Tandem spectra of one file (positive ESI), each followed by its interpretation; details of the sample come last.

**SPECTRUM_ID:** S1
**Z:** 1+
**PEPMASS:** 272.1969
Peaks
83.0858 (I=4) = C6H11+ loss of C7H15N3O3
87.0443 (I=100) = C4H7O2+ loss of C9H19N3O
100.1122 (I=68) = C6H14N+ loss of C7H12N2O3
117.1386 (I=3)
128.0707 (I=3)
128.1072 (I=6) = C7H14NO+ loss of C6H12N2O2
131.0704 (I=18) = C6H11O3+ loss of C7H15N3
209.1651 (I=20) = C12H21N2O+ loss of CH5NO2
219.1230 (I=21)
227.1757 (I=12) = C12H23N2O2+ loss of CH3NO
237.1340 (I=5)
244.2023 (I=9) = C12H26N3O2+ loss of CO
254.1870 (I=5) = C13H24N3O2+ loss of H2O
255.1707 (I=6) = C13H23N2O3+ loss of NH3
272.1972 (I=54) = precursor
Result: Ion C13H26N3O3+, likely [M+H]+ of C13H25N3O3; structure open. Confidence 0.78. tR 2.2 min.

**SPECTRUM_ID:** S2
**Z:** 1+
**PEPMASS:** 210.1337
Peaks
87.0443 (I=43) = C4H7O2+ loss of C4H13NO3
89.0599 (I=46) = C4H9O2+ loss of C4H11NO3
107.0704 (I=100) = C4H11O3+ loss of C4H9NO2
175.0967 (I=16) = C8H15O4+ loss of H2O + NH3
Result: Ion C8H20NO5+, likely [M+NH4]+ of C8H16O5; structure open. Confidence 0.95. tR 2.2 min.

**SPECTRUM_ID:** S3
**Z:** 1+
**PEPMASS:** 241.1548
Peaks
96.0810 (I=20) = C6H10N+ loss of C6H11NO3
99.0443 (I=25) = C5H7O2+ loss of C7H14N2O
100.0476 (I=23)
111.0441 (I=8) = C6H7O2+ loss of C6H14N2O
112.0759 (I=11) = C6H10NO+ loss of C6H11NO2
114.0915 (I=100) = C6H12NO+ loss of C6H9NO2
117.0547 (I=39) = C5H9O3+ loss of C7H12N2
118.0581 (I=39)
120.0808 (I=11) = C8H10N+ loss of C4H11NO3
128.0707 (I=9) = C6H10NO2+ loss of C6H11NO
162.1152 (I=13) = C10H14N2+•
206.1172 (I=10) = C12H16NO2+ loss of H2O + NH3
213.1599 (I=10) = C11H21N2O2+ loss of CO
223.1116 (I=15)
223.1443 (I=9) = C12H19N2O2+ loss of H2O
224.0916 (I=11)
224.1281 (I=13) = C12H18NO3+ loss of NH3
241.1545 (I=53) = precursor
Result: Composition C12H21N2O3+; not identified further. Confidence 0.96. tR 2.2 min.
Ranked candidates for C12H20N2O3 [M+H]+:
- 0.11 O=C1CCCCC(=O)NC(=O)CCCCCN1 (in silico)
- 0.05 4-(6-aminohexanoylamino)cyclopent-2-ene-1-carboxylic acid, NCCCCCC(=O)NC1C=CC(C(=O)O)C1
- 0.84 other

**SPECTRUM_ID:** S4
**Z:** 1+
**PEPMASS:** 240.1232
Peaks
89.0599 (I=12) = C4H9O2+ loss of C8H9NO2
95.0493 (I=7) = C6H7O+ loss of C6H11NO3
99.0442 (I=91) = C5H7O2+ loss of C7H11NO2
107.0702 (I=4) = C4H11O3+ loss of C8H7NO
111.0442 (I=5) = C6H7O2+ loss of C6H11NO2
112.0758 (I=18) = C6H10NO+ loss of C6H8O3
117.0547 (I=100) = C5H9O3+ loss of C7H9NO
133.0860 (I=9) = C6H13O3+ loss of C6H5NO
140.0706 (I=5) = C7H10NO2+ loss of C5H8O2
151.0967 (I=11) = C6H15O4+ loss of C6H3N
161.0811 (I=4) = C7H13O4+ loss of C5H5N
194.1174 (I=6) = C11H16NO2+ loss of CH2O2
204.1025 (I=5) = C12H14NO2+ loss of 2 H2O
205.1074 (I=8)
212.1279 (I=6) = C11H18NO3+ loss of CO
222.1125 (I=12) = C12H16NO3+ loss of H2O
223.1183 (I=8)
240.1219 (I=20) = precursor
Result: Composition C12H18NO4+; not identified further. Confidence 0.99. tR 2.3 min.

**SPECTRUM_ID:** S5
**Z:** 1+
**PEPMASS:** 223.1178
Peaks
89.0599 (I=15) = C4H9O2+ loss of C5H10O4
99.0442 (I=83) = C5H7O2+ loss of C4H12O4
107.0703 (I=6) = C4H11O3+ loss of C5H8O3
117.0547 (I=100) = C5H9O3+ loss of C4H10O3
133.0861 (I=4) = C6H13O3+ loss of C3H6O3
151.0966 (I=5) = C6H15O4+ loss of C3H4O2
161.0813 (I=6) = C7H13O4+ loss of C2H6O2
205.0966 (I=4)
205.1340 (I=3)
Result: Composition C9H19O6+; not identified further. Confidence 1.00. tR 2.3 min.

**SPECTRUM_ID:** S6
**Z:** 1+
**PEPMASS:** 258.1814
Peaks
96.0809 (I=10) = C6H10N+ loss of C6H14N2O3
100.0757 (I=7) = C5H10NO+ loss of C7H14N2O2
111.0441 (I=6) = C6H7O2+ loss of C6H17N3O
114.0915 (I=100) = C6H12NO+ loss of C6H12N2O2
128.0707 (I=16) = C6H10NO2+ loss of C6H14N2O
131.1180 (I=7) = C6H15N2O+ loss of C6H9NO2
206.1177 (I=8)
223.1158 (I=3)
224.1283 (I=13)
241.1271 (I=17)
241.1552 (I=39) = C12H21N2O3+ loss of NH3
258.1815 (I=17) = precursor
Result: Ion C12H24N3O3+, likely [M+H]+ of C12H23N3O3; structure open. Confidence 0.97. tR 2.3 min.
Ranked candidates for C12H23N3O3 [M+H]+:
- 0.18 NC(=O)CCCCCNC(=O)CCCCC(N)=O (in silico)
- 0.82 other

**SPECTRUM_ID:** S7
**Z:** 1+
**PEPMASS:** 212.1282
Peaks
84.0810 (I=42) = C5H10N+ loss of C6H8O3
85.0650 (I=100) = C5H9O+ loss of C6H9NO2
89.0599 (I=9)
100.0758 (I=29) = C5H10NO+ loss of C6H8O2
126.0914 (I=3)
128.0708 (I=4)
152.1072 (I=5) = C9H14NO+ loss of C2H4O2
167.0705 (I=4) = C9H11O3+ loss of C2H7N
176.1071 (I=3)
184.1333 (I=29) = C10H18NO2+ loss of CO
194.0810 (I=4)
194.1174 (I=14) = C11H16NO2+ loss of H2O
195.1229 (I=4)
212.1266 (I=31) = precursor
Result: Composition C11H18NO3+; not identified further. Confidence 1.00. tR 2.3 min.

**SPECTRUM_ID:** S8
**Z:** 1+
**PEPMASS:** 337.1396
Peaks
205.0978 (I=1)
246.0996 (I=5) = C13H14N2O3+•
247.1063 (I=2)
259.1080 (I=1)
273.1237 (I=3) = C15H17N2O3+ loss of CH2O2 + H2O
275.1393 (I=2) = C15H19N2O3+ loss of CH2O3
277.1183 (I=1) = C14H17N2O4+ loss of C2H4O2
283.1067 (I=3)
291.1336 (I=3) = C15H19N2O4+ loss of CH2O2
301.1187 (I=11) = C16H17N2O4+ loss of 2 H2O
302.1032 (I=1)
319.0932 (I=2)
319.1289 (I=31) = C16H19N2O5+ loss of H2O
319.1583 (I=1)
320.1187 (I=2)
337.1401 (I=100) = precursor
Result: Ion C16H21N2O6+, likely [M+H]+ of C16H20N2O6; structure open. Confidence 0.76. tR 2.3 min.

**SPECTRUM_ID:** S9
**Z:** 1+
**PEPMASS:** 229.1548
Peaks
84.0809 (I=50) = C5H10N+ loss of C6H11NO3
85.0649 (I=70) = C5H9O+ loss of C6H12N2O2
100.0757 (I=20) = C5H10NO+ loss of C6H11NO2
102.0914 (I=6) = C5H12NO+ loss of C6H9NO2
111.0441 (I=6) = C6H7O2+ loss of C5H14N2O
128.0706 (I=13) = C6H10NO2+ loss of C5H11NO
184.1333 (I=22) = C10H18NO2+ loss of CH3NO
194.1176 (I=7) = C11H16NO2+ loss of H2O + NH3
212.1282 (I=100) = C11H18NO3+ loss of NH3
229.1548 (I=10) = precursor
Result: Composition C11H21N2O3+; not identified further. Confidence 1.00. tR 2.3 min.

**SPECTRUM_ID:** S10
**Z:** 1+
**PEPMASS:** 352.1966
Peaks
83.0495 (I=8) = C5H7O+
85.0286 (I=34) = C4H5O2+
88.0758 (I=6) = C4H10NO+
97.0649 (I=25) = C6H9O+
98.0603 (I=5) = C5H8NO+
111.0442 (I=7) = C6H7O2+
112.0757 (I=10) = C6H10NO+
113.0598 (I=7) = C6H9O2+
125.0600 (I=9) = C7H9O2+
127.0752 (I=5) = C7H11O2+
130.0865 (I=4) = C6H12NO2+
143.0705 (I=22) = C7H11O3+
173.0810 (I=6) = C8H13O4+ loss of C7H17NO4
174.1127 (I=100) = C8H16NO3+ loss of C7H14O5
192.1228 (I=6) = C8H18NO4+ loss of C7H12O4
334.1369 (I=5)
334.1858 (I=12) = C15H28NO7+ loss of H2O
335.1227 (I=5)
Result: Tentative composition C15H30NO8+. Confidence 0.90. tR 2.3 min.

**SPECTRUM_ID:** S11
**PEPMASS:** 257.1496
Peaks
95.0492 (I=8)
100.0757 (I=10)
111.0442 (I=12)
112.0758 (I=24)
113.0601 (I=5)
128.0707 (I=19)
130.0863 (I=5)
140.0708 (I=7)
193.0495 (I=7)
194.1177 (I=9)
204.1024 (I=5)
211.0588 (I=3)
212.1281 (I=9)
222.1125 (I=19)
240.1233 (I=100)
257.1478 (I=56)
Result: Unknown. tR 2.3 min.

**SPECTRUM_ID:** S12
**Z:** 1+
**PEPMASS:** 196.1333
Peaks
82.0652 (I=7) = C5H8N+ loss of C6H10O2
86.0966 (I=20) = C5H12N+ loss of C6H6O2
89.0598 (I=5)
100.0757 (I=24) = C5H10NO+ loss of C6H8O
111.0443 (I=27) = C6H7O2+ loss of C5H11N
112.0759 (I=20) = C6H10NO+ loss of C5H8O
117.0544 (I=5)
128.0709 (I=23) = C6H10NO2+ loss of C5H8
136.0756 (I=5) = C8H10NO+ loss of C3H8O
140.0707 (I=12) = C7H10NO2+ loss of C4H8
149.9609 (I=5)
150.0916 (I=9) = C9H12NO+ loss of C2H6O
150.1279 (I=8) = C10H16N+ loss of CH2O2
164.0706 (I=7)
168.1385 (I=100) = C10H18NO+ loss of CO
178.0856 (I=15)
178.1224 (I=9) = C11H16NO+ loss of H2O
196.1330 (I=80) = precursor
Result: Composition C11H18NO2+; not identified further. May be an in-source fragment. Confidence 0.99. tR 2.4 min.

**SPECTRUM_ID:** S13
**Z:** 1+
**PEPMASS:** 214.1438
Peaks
86.0966 (I=87) = C5H12N+ loss of C6H8O3
87.0806 (I=10) = C5H11O+ loss of C6H9NO2
100.0758 (I=10) = C5H10NO+ loss of C6H10O2
104.1070 (I=3)
111.0442 (I=14) = C6H7O2+ loss of C5H13NO
112.0758 (I=9) = C6H10NO+ loss of C5H10O2
128.0707 (I=17) = C6H10NO2+ loss of C5H10O
140.0707 (I=9) = C7H10NO2+ loss of C4H10O
168.1385 (I=30) = C10H18NO+ loss of CH2O2
186.1490 (I=37) = C10H20NO2+ loss of CO
196.0255 (I=3)
196.1334 (I=66) = C11H18NO2+ loss of H2O
214.1438 (I=100) = precursor
Result: Composition C11H20NO3+; not identified further. Confidence 1.00. tR 2.4 min.

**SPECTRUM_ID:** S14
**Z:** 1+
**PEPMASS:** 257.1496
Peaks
83.0492 (I=3)
95.0494 (I=3)
96.0806 (I=4) = C6H10N+ loss of C6H11NO4
99.0440 (I=3)
100.0754 (I=4) = C5H10NO+ loss of C7H11NO3
111.0439 (I=6) = C6H7O2+ loss of C6H14N2O2
112.0759 (I=10) = C6H10NO+ loss of C6H11NO3
114.0915 (I=100) = C6H12NO+ loss of C6H9NO3
128.0703 (I=7) = C6H10NO2+ loss of C6H11NO2
193.0842 (I=3)
194.1172 (I=5) = C11H16NO2+ loss of CH5NO2
211.0603 (I=4)
212.1276 (I=5) = C11H18NO3+ loss of CH3NO
222.1130 (I=7) = C12H16NO3+ loss of H2O + NH3
239.1406 (I=3)
240.1231 (I=48) = C12H18NO4+ loss of NH3
241.0956 (I=3)
257.1519 (I=23) = precursor
Result: Composition C12H21N2O4+; not identified further. Confidence 0.99. tR 2.4 min.

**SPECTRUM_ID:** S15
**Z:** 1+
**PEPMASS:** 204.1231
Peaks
81.0701 (I=30) = C6H9+ loss of C3H9NO4
88.0759 (I=3)
95.0856 (I=6) = C7H11+ loss of C2H7NO4
97.0650 (I=6) = C6H9O+ loss of C3H9NO3
99.0806 (I=18) = C6H11O+ loss of C3H7NO3
109.0649 (I=29) = C7H9O+ loss of C2H9NO3
123.0805 (I=15) = C8H11O+ loss of CH7NO3
126.0914 (I=29)
127.0754 (I=25) = C7H11O2+ loss of C2H7NO2
129.0911 (I=8) = C7H13O2+ loss of C2H5NO2
141.0911 (I=100) = C8H13O2+ loss of CH5NO2
151.0755 (I=14) = C9H11O2+ loss of 2 H2O + NH3
154.0864 (I=25) = C8H12NO2+ loss of CH6O2
158.1177 (I=5) = C8H16NO2+ loss of CH2O2
169.0861 (I=83) = C9H13O3+ loss of H2O + NH3
187.0966 (I=36) = C9H15O4+ loss of NH3
204.1229 (I=14) = precursor
Result: Composition C9H18NO4+; not identified further. Confidence 1.00. tR 2.4 min.

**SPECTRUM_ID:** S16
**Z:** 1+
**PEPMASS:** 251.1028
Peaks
88.0395 (I=20) = C3H6NO2+ loss of C9H9NO2
146.0602 (I=100) = C9H8NO+ loss of C3H7NO3
215.0822 (I=3)
233.0939 (I=5)
233.1291 (I=6)
251.1035 (I=19) = precursor
Result: Ion C12H15N2O4+, likely [M+H]+ of C12H14N2O4; structure open. Confidence 0.80. tR 2.4 min.
Ranked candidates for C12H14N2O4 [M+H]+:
- 0.10 COC(=O)C(N)CC1(O)C(=O)Nc2ccccc21 (in silico)
- 0.90 other

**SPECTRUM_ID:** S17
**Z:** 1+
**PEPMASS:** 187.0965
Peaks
79.0545 (I=6) = C6H7+ loss of C3H8O4
81.0701 (I=56) = C6H9+ loss of C3H6O4
85.0650 (I=6) = C5H9O+ loss of C4H6O3
95.0857 (I=20) = C7H11+ loss of C2H4O4
97.0649 (I=8) = C6H9O+ loss of C3H6O3
99.0441 (I=5) = C5H7O2+ loss of C4H8O2
99.0805 (I=48) = C6H11O+ loss of C3H4O3
109.0649 (I=36) = C7H9O+ loss of C2H6O3
111.0442 (I=6) = C6H7O2+ loss of C3H8O2
112.0838 (I=5)
114.0914 (I=20)
123.0805 (I=32) = C8H11O+ loss of CH2O2 + H2O
127.0754 (I=33) = C7H11O2+ loss of C2H4O2
141.0911 (I=100) = C8H13O2+ loss of CH2O2
151.0755 (I=15) = C9H11O2+ loss of 2 H2O
163.9405 (I=6)
169.0861 (I=27) = C9H13O3+ loss of H2O
169.1053 (I=11)
Result: Ion C9H15O4+, likely [M+H]+ of C9H14O4; structure open. Confidence 0.95. tR 2.4 min.

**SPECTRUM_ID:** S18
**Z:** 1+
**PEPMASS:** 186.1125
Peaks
85.0650 (I=11) = C5H9O+ loss of C4H7NO2
88.0758 (I=14) = C4H10NO+ loss of C5H6O2
93.0700 (I=7) = C7H9+ loss of C2H7NO3
97.0649 (I=5) = C6H9O+ loss of C3H7NO2
99.0441 (I=17) = C5H7O2+ loss of C4H9NO
109.0649 (I=3)
111.0805 (I=62) = C7H11O+ loss of C2H5NO2
112.0758 (I=5) = C6H10NO+ loss of C3H6O2
113.0598 (I=7) = C6H9O2+ loss of C3H7NO
126.0914 (I=8) = C7H12NO+ loss of C2H4O2
137.0598 (I=21) = C8H9O2+ loss of CH7NO
155.0703 (I=16) = C8H11O3+ loss of CH5N
168.1021 (I=100) = C9H14NO2+ loss of H2O
186.1126 (I=94) = precursor
Result: Composition C9H16NO3+; not identified further. Confidence 1.00. tR 2.5 min.

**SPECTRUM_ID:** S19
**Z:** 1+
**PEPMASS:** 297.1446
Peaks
124.0758 (I=11) = C7H10NO+ loss of C7H11NO4
138.0550 (I=2) = C7H8NO2+ loss of C7H13NO3
163.0758 (I=2) = C10H11O2+ loss of C4H10N2O3
215.1184 (I=3) = C13H15N2O+ loss of CH6O4
216.1015 (I=2) = C13H14NO2+ loss of CH7NO3
233.1282 (I=3) = C13H17N2O2+ loss of CH2O2 + H2O
234.1133 (I=3) = C13H16NO3+ loss of CH5NO2
235.1080 (I=8) = C12H15N2O3+ loss of C2H6O2
237.1237 (I=3) = C12H17N2O3+ loss of C2H4O2
251.1039 (I=3)
251.1385 (I=3) = C13H19N2O3+ loss of CH2O2
261.1238 (I=28) = C14H17N2O3+ loss of 2 H2O
262.1075 (I=3) = C14H16NO4+ loss of H2O + NH3
267.1316 (I=5)
279.0986 (I=10)
279.1344 (I=24) = C14H19N2O4+ loss of H2O
280.1165 (I=7)
297.1451 (I=100) = precursor
Result: Composition C14H21N2O5+; not identified further. Confidence 0.99. tR 2.5 min.

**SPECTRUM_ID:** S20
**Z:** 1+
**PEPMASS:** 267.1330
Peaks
87.0444 (I=2) = C4H7O2+ loss of C9H12N2O2
89.0600 (I=2) = C4H9O2+ loss of C9H10N2O2
99.0441 (I=3) = C5H7O2+ loss of C8H12N2O2
103.0391 (I=4) = C4H7O3+ loss of C9H12N2O
138.0912 (I=2) = C8H12NO+ loss of C5H7NO3
153.1004 (I=3)
161.0445 (I=3)
177.1396 (I=4) = C11H17N2+ loss of C2H2O4
204.1016 (I=2) = C12H14NO2+ loss of CH5NO2
205.1338 (I=2) = C12H17N2O+ loss of CH2O3
221.1290 (I=5) = C12H17N2O2+ loss of CH2O2
222.1132 (I=2) = C12H16NO3+ loss of CH3NO
231.1123 (I=3) = C13H15N2O2+ loss of 2 H2O
249.0892 (I=4)
249.1240 (I=24) = C13H17N2O3+ loss of H2O
249.1631 (I=2)
250.1062 (I=4)
267.1337 (I=100) = precursor
Result: Composition C13H19N2O4+; not identified further. Confidence 0.91. tR 2.5 min.

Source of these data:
Source given for the study: environmental samples
MS platform: Q Exactive
Material: reef water dissolved organic matter
Setting: coral reef
Dataset: Moorea2021 Diel PearlJam Recharge
Repository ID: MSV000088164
